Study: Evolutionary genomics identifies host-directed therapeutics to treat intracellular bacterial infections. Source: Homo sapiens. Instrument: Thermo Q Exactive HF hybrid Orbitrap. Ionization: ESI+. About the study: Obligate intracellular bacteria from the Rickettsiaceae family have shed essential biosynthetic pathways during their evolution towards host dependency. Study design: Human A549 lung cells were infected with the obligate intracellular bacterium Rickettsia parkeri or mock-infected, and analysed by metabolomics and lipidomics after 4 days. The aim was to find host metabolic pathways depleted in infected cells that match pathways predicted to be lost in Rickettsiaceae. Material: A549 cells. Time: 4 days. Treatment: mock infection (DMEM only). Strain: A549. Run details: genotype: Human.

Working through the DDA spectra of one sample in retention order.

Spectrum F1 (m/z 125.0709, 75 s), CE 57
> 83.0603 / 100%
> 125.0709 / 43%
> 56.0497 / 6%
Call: Ion C6H9N2O+, likely [M+H]+ of C6H8N2O; structure open. (p = 0.79).
Peaks:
125.0709 = precursor
83.0603 = C4H7N2+
56.0497 = C3H6N+

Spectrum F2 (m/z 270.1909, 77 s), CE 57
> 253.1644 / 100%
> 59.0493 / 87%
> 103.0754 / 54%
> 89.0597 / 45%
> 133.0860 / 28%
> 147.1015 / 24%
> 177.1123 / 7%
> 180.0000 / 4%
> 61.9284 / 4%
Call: [M+NH4]+ of C11H24O6: 2,5,8,11,14-Pentaoxahexadecan-16-ol, COCCOCCOCCOCCOCCO. Class: Organooxygen compounds. (p = 0.90).
Ranked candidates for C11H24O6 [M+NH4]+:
2,5,8,11,14-Pentaoxahexadecan-16-ol, COCCOCCOCCOCCOCCO (0.90)
something else (0.10)
Peaks:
253.1644 = C11H25O6+
177.1123 = C8H17O4+
147.1015 = C7H15O3+
133.0860 = C6H13O3+
103.0754 = C5H11O2+
89.0597 = C4H9O2+
59.0493 = C3H7O+

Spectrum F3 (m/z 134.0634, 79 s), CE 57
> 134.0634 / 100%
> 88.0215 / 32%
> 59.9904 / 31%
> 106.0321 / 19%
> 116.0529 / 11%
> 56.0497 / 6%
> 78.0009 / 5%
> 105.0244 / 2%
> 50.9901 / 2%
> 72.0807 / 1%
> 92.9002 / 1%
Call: Ion C5H12NOS+, likely [M+H]+ of C5H11NOS; structure open. (p = 0.98).
Peaks:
134.0634 = precursor
116.0529 = C5H10NS+
106.0321 = C3H8NOS+
88.0215 = C3H6NS+
78.0009 = CH4NOS+
72.0807 = C4H10N+
59.9904 = CH2NS+
56.0497 = C3H6N+
50.9901 = H3OS+

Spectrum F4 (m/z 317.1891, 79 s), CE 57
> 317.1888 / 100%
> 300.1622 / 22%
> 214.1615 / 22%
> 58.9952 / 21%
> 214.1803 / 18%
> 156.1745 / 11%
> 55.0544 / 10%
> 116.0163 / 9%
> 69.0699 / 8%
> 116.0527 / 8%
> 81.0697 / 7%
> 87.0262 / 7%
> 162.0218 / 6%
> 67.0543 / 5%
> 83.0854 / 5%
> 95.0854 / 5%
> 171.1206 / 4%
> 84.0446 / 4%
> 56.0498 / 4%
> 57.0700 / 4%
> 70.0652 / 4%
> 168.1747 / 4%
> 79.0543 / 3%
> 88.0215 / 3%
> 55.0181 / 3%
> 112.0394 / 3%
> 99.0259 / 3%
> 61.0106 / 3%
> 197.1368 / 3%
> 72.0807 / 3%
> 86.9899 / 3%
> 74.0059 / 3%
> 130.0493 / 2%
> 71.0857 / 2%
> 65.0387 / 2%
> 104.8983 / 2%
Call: Ion C15H29N2O3S+, likely [M+H]+ of C15H28N2O3S; structure open. (p = 0.95).
Ranked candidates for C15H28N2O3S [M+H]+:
CCCCCCCCCC1NC(C(=O)NCC(=O)O)CS1 (in silico) (0.22)
something else (0.78)
Peaks:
317.1888 = precursor
300.1622 = C15H26NO3S+
214.1803 = C12H24NO2+
214.1615 = C12H24NS+
197.1368 = C12H21S+
171.1206 = C10H19S+
168.1747 = C11H22N+
162.0218 = C5H8NO3S+
156.1745 = C10H22N+
130.0493 = C5H8NO3+
116.0527 = C5H10NS+
116.0163 = C4H6NOS+
112.0394 = C5H6NO2+
99.0259 = C5H7S+
95.0854 = C7H11+
88.0215 = C3H6NS+
87.0262 = C4H7S+
86.9899 = C3H3OS+
84.0446 = C4H6NO+
83.0854 = C6H11+
81.0697 = C6H9+
79.0543 = C6H7+
74.0059 = C2H4NS+
72.0807 = C4H10N+
71.0857 = C5H11+
70.0652 = C4H8N+
69.0699 = C5H9+
67.0543 = C5H7+
65.0387 = C5H5+
61.0106 = C2H5S+
58.9952 = C2H3S+
57.0700 = C4H9+
56.0498 = C3H6N+
55.0544 = C4H7+
55.0181 = C3H3O+

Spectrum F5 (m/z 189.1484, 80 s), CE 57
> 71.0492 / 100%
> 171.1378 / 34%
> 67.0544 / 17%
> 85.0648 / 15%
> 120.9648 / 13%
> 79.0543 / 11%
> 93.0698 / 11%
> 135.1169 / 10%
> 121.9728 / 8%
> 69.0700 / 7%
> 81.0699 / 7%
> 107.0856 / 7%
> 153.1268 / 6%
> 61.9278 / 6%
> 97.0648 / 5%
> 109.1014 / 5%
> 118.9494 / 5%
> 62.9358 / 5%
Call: Ion C10H21O3+, likely [M+H]+ of C10H20O3; structure open. (p = 0.94).
Ranked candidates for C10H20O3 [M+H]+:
10-Hydroxydecanoic acid, O=C(O)CCCCCCCCCO (0.06)
2,6-Dimethyl-7-octene-2,3,6-triol, C=CC(C)(O)CCC(O)C(C)(C)O (0.04)
something else (0.90)
Peaks:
171.1378 = C10H19O2+
153.1268 = C10H17O+
135.1169 = C10H15+
109.1014 = C8H13+
107.0856 = C8H11+
97.0648 = C6H9O+
93.0698 = C7H9+
85.0648 = C5H9O+
81.0699 = C6H9+
79.0543 = C6H7+
71.0492 = C4H7O+
69.0700 = C5H9+
67.0544 = C5H7+

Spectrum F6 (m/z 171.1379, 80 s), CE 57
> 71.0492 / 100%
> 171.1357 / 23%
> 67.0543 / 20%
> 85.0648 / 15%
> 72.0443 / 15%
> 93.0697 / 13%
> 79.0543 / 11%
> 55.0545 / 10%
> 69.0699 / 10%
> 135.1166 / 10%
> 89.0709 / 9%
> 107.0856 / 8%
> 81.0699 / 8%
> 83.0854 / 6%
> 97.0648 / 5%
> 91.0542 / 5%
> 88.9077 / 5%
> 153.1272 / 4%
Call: Composition C10H19O2+; not identified further. (p = 1.00).
Peaks:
153.1272 = C10H17O+
135.1166 = C10H15+
107.0856 = C8H11+
97.0648 = C6H9O+
93.0697 = C7H9+
91.0542 = C7H7+
85.0648 = C5H9O+
83.0854 = C6H11+
81.0699 = C6H9+
79.0543 = C6H7+
71.0492 = C4H7O+
69.0699 = C5H9+
67.0543 = C5H7+
55.0545 = C4H7+

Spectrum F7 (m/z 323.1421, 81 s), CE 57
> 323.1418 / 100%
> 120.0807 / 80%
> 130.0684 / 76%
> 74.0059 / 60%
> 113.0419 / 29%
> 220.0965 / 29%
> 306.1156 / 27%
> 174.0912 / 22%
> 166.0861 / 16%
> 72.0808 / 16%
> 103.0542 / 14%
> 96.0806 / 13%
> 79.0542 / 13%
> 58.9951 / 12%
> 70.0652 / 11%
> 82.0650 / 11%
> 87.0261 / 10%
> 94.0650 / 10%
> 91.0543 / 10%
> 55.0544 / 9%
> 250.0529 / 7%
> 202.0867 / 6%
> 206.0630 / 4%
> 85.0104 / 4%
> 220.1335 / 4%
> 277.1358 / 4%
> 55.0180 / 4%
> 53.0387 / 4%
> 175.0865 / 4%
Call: Ion C16H23N2O3S+, likely [M+H]+ of C16H22N2O3S; structure open. Class: Carboxylic acids and derivatives. (p = 0.97).
Peaks:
323.1418 = precursor
306.1156 = C16H20NO3S+
250.0529 = C12H12NO3S+
220.1335 = C13H18NO2+
220.0965 = C12H14NO3+
206.0630 = C11H12NOS+
202.0867 = C12H12NO2+
175.0865 = C10H11N2O+
174.0912 = C11H12NO+
166.0861 = C9H12NO2+
130.0684 = C6H12NS+
120.0807 = C8H10N+
113.0419 = C6H9S+
103.0542 = C8H7+
96.0806 = C6H10N+
94.0650 = C6H8N+
91.0543 = C7H7+
87.0261 = C4H7S+
85.0104 = C4H5S+
82.0650 = C5H8N+
79.0542 = C6H7+
74.0059 = C2H4NS+
72.0808 = C4H10N+
70.0652 = C4H8N+
58.9951 = C2H3S+
55.0544 = C4H7+
55.0180 = C3H3O+
53.0387 = C4H5+

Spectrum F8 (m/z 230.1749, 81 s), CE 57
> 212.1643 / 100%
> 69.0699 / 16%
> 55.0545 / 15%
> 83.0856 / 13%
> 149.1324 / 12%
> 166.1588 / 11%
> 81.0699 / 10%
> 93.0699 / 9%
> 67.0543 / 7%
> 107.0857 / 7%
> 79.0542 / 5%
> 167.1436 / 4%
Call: Ion C12H24NO3+, likely [M+H]+ of C12H23NO3; structure open. Class: Fatty Acyls. (p = 0.95).
Ranked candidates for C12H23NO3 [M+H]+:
12-amino-12-oxododecanoic acid, NC(=O)CCCCCCCCCCC(=O)O (in silico) (0.21)
something else (0.79)
Peaks:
212.1643 = C12H22NO2+
167.1436 = C11H19O+
166.1588 = C11H20N+
149.1324 = C11H17+
107.0857 = C8H11+
93.0699 = C7H9+
83.0856 = C6H11+
81.0699 = C6H9+
79.0542 = C6H7+
69.0699 = C5H9+
67.0543 = C5H7+
55.0545 = C4H7+

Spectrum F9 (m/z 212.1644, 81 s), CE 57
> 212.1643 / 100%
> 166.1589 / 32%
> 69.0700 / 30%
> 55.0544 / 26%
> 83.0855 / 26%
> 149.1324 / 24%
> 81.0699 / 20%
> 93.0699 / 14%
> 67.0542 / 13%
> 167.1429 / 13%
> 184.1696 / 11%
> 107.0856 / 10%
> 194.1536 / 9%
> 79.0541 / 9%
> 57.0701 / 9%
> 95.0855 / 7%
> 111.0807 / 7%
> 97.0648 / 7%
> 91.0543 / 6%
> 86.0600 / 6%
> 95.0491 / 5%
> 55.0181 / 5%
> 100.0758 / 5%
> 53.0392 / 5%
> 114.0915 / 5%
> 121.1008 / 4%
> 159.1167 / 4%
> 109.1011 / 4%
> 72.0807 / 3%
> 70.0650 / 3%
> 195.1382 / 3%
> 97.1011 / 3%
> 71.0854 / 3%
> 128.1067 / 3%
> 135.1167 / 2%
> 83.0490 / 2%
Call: Composition C12H22NO2+; not identified further. (p = 1.00).
Peaks:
212.1643 = precursor
195.1382 = C12H19O2+
194.1536 = C12H20NO+
184.1696 = C11H22NO+
167.1429 = C11H19O+
166.1589 = C11H20N+
159.1167 = C12H15+
149.1324 = C11H17+
135.1167 = C10H15+
128.1067 = C7H14NO+
121.1008 = C9H13+
114.0915 = C6H12NO+
111.0807 = C7H11O+
109.1011 = C8H13+
107.0856 = C8H11+
100.0758 = C5H10NO+
97.1011 = C7H13+
97.0648 = C6H9O+
95.0855 = C7H11+
95.0491 = C6H7O+
93.0699 = C7H9+
91.0543 = C7H7+
86.0600 = C4H8NO+
83.0855 = C6H11+
83.0490 = C5H7O+
81.0699 = C6H9+
79.0541 = C6H7+
72.0807 = C4H10N+
71.0854 = C5H11+
70.0650 = C4H8N+
69.0700 = C5H9+
67.0542 = C5H7+
57.0701 = C4H9+
55.0544 = C4H7+
55.0181 = C3H3O+
53.0392 = C4H5+

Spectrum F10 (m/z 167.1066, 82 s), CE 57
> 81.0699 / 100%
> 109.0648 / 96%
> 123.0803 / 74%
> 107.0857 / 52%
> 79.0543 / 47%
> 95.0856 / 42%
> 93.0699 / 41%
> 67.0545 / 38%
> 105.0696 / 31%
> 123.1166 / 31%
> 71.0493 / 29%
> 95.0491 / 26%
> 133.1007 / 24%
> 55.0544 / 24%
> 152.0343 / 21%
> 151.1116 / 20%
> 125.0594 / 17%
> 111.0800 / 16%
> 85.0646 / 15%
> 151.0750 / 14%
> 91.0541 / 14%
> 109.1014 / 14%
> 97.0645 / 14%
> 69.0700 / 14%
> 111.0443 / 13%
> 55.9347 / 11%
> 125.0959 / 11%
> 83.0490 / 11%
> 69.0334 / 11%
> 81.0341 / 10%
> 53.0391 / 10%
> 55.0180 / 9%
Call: Ion C10H15O2+, likely [M+H]+ of C10H14O2; structure open. (p = 0.72).
Peaks:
151.0750 = C9H11O2+
125.0959 = C8H13O+
125.0594 = C7H9O2+
123.1166 = C9H15+
123.0803 = C8H11O+
111.0800 = C7H11O+
111.0443 = C6H7O2+
109.1014 = C8H13+
109.0648 = C7H9O+
107.0857 = C8H11+
105.0696 = C8H9+
97.0645 = C6H9O+
95.0856 = C7H11+
95.0491 = C6H7O+
93.0699 = C7H9+
91.0541 = C7H7+
85.0646 = C5H9O+
83.0490 = C5H7O+
81.0699 = C6H9+
81.0341 = C5H5O+
79.0543 = C6H7+
71.0493 = C4H7O+
69.0700 = C5H9+
69.0334 = C4H5O+
67.0545 = C5H7+
55.0544 = C4H7+
55.0180 = C3H3O+
53.0391 = C4H5+

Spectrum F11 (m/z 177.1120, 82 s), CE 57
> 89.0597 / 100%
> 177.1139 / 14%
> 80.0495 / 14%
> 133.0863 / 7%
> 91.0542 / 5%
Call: Composition C8H17O4+; not identified further. (p = 1.00).
Peaks:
177.1139 = precursor
133.0863 = C6H13O3+
91.0542 = C7H7+
89.0597 = C4H9O2+

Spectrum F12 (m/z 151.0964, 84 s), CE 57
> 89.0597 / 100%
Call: Composition C6H15O4+; not identified further. Class: Organooxygen compounds. (p = 1.00).
Peaks:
89.0597 = C4H9O2+

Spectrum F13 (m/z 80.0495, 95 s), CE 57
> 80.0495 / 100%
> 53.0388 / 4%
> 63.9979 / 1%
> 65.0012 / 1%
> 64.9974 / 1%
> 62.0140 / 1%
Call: Composition C5H6N+; not identified further. May be an in-source fragment. (p = 0.96).
Peaks:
80.0495 = precursor
53.0388 = C4H5+

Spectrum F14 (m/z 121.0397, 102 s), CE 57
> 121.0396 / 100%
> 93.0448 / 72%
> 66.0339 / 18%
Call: Ion C6H5N2O+, likely [M+H]+ of C6H4N2O; structure open. (p = 0.91).
Peaks:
121.0396 = precursor
93.0448 = C5H5N2+
66.0339 = C4H4N+

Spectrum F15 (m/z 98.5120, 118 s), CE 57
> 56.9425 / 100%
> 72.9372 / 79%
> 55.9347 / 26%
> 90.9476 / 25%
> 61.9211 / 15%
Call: Unassigned.

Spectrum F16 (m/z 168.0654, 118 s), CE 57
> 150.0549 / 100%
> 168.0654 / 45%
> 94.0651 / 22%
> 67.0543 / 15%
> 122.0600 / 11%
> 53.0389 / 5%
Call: Ion C8H10NO3+, likely [M+H]+ of C8H9NO3; structure open. Class: Pyridines and derivatives. (p = 1.00).
Ranked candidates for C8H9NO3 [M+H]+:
Pyridoxal, Cc1ncc(CO)c(C=O)c1O (0.15)
something else (0.85)
Peaks:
168.0654 = precursor
150.0549 = C8H8NO2+
122.0600 = C7H8NO+
94.0651 = C6H8N+
67.0543 = C5H7+
53.0389 = C4H5+

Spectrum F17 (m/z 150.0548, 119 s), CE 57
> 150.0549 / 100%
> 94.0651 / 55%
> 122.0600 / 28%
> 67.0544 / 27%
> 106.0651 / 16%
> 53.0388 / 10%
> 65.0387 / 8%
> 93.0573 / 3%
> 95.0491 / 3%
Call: Composition C8H8NO2+; not identified further. Class: Pyridines and derivatives. (p = 1.00).
Peaks:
150.0549 = precursor
122.0600 = C7H8NO+
106.0651 = C7H8N+
95.0491 = C6H7O+
94.0651 = C6H8N+
67.0544 = C5H7+
65.0387 = C5H5+
53.0388 = C4H5+

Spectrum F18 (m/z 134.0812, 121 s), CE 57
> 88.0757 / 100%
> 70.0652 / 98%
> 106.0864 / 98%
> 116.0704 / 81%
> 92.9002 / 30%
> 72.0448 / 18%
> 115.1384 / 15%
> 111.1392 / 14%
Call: Putatively N,N-Bis(2-hydroxyethyl)formamide (C5H11NO3, [M+H]+): O=CN(CCO)CCO.
Peaks:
116.0704 = C5H10NO2+
106.0864 = C4H12NO2+
88.0757 = C4H10NO+
72.0448 = C3H6NO+
70.0652 = C4H8N+
